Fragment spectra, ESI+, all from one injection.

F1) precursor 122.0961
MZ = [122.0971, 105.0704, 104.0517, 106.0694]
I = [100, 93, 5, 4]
assignment = ["C8H12N+ precursor", "C8H9+ (loss of NH3)", "", ""]
Result: Composition C8H12N+; not identified further. Confidence 1.00. It comes off at 0.9 min.

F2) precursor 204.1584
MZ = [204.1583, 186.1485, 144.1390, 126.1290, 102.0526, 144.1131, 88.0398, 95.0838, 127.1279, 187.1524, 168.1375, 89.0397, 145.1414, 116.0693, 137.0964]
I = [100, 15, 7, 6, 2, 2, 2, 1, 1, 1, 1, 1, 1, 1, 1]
assignment = ["C10H22NO3+ precursor", "C10H20NO2+ (loss of H2O)", "C8H18NO+ (loss of C2H4O2)", "C8H16N+ (loss of C2H6O3)", "", "", "C3H6NO2+", "C7H11+", "", "", "C10H18NO+ (loss of 2 H2O)", "C7H5+", "", "", ""]
Result: Likely formula C10H21NO3 ([M+H]+, ion C10H22NO3+). Confidence 0.98. It comes off at 2.2 min.

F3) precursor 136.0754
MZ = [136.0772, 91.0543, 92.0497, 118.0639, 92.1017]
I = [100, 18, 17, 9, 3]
assignment = ["C8H10NO+ precursor", "C7H7+ (loss of CH3NO)", "C6H6N+ (loss of C2H4O)", "C8H8N+ (loss of H2O)", ""]
Result: Composition C8H10NO+; not identified further. Confidence 1.00. It comes off at 2.0 min.

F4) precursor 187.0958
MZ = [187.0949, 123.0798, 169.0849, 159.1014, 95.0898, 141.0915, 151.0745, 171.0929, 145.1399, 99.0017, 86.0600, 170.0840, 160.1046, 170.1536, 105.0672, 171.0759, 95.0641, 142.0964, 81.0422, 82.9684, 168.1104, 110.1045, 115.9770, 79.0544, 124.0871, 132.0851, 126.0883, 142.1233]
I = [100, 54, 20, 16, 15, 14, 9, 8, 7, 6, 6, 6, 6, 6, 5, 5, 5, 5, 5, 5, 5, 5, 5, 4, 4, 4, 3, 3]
assignment = ["C9H15O4+ precursor", "C8H11O+ (loss of CH2O2 + H2O)", "C9H13O3+ (loss of H2O)", "C8H15O3+ (loss of CO)", "", "C8H13O2+ (loss of CH2O2)", "C9H11O2+ (loss of 2 H2O)", "", "", "", "", "", "", "", "", "", "", "", "", "", "", "", "", "C6H7+", "", "", "", ""]
Result: Likely formula C9H14O4 ([M+H]+, ion C9H15O4+). Confidence 0.90. It comes off at 2.4 min.

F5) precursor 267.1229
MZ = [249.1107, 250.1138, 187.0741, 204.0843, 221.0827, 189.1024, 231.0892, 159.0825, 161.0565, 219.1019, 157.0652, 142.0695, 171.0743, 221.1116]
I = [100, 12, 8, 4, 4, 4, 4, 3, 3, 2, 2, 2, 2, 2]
assignment = ["C14H17O4+ (loss of H2O)", "", "C12H11O2+ (loss of C2H8O3)", "", "", "", "", "", "", "", "", "", "", ""]
Result: Likely formula C14H18O5 ([M+H]+, ion C14H19O5+). Confidence 0.93. It comes off at 2.8 min.

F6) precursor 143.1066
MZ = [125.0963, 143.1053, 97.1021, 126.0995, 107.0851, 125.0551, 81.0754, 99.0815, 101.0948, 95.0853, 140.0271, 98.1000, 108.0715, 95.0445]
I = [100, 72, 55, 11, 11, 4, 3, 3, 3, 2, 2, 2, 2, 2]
assignment = ["C8H13O+ (loss of H2O)", "C8H15O2+ precursor", "C7H13+ (loss of CH2O2)", "", "C8H11+ (loss of 2 H2O)", "", "", "", "", "", "", "", "", ""]
Result: Composition C8H15O2+; not identified further. Confidence 1.00. It comes off at 2.7 min.

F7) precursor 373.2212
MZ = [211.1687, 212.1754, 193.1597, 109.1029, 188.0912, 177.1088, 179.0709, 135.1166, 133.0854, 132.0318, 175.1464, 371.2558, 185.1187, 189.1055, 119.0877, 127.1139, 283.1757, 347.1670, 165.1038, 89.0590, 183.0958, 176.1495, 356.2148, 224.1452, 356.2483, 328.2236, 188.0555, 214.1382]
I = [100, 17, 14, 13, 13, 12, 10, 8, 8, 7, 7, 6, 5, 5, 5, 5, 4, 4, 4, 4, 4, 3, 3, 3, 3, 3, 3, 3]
assignment = ["C13H23O2+", "", "C13H21O+", "C8H13+", "", "", "C10H11O3+", "C10H15+", "C6H13O3+", "", "C13H19+", "", "C10H17O3+", "", "", "", "C12H27O7+ (loss of C7H6)", "", "", "C4H9O2+", "", "", "", "", "", "", "", ""]
Result: Likely formula C19H32O7 ([M+H]+, ion C19H33O7+). Confidence 0.92. It comes off at 3.1 min.

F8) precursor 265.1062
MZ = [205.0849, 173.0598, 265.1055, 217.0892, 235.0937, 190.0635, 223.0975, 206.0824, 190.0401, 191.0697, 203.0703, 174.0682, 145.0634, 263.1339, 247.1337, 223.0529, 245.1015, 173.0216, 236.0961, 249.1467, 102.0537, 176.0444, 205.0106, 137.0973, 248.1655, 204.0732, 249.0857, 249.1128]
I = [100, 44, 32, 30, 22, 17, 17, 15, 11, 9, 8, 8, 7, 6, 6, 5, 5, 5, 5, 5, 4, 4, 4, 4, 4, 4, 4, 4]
assignment = ["C12H13O3+ (loss of C2H4O2)", "C11H9O2+ (loss of C3H8O3)", "C14H17O5+ precursor", "", "", "", "C12H15O4+ (loss of C2H2O)", "", "", "C11H11O3+ (loss of C3H6O2)", "C12H11O3+ (loss of C2H6O2)", "", "C10H9O+", "", "", "", "", "", "", "", "", "", "", "", "", "", "", ""]
Result: Composition C14H17O5+; not identified further. Confidence 0.99. It comes off at 3.1 min.

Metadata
Sample origin: Homo sapiens
Acquired on: maXis
Preparation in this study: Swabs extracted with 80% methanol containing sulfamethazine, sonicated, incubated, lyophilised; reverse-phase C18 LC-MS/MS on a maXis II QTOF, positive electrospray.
Run details: extract: 80% methanol; clinical group: deceased; material: skin swab; treatment: decomposition of donor body outdoors; method: reverse phase C18, positive ESI, maXis II
Dataset: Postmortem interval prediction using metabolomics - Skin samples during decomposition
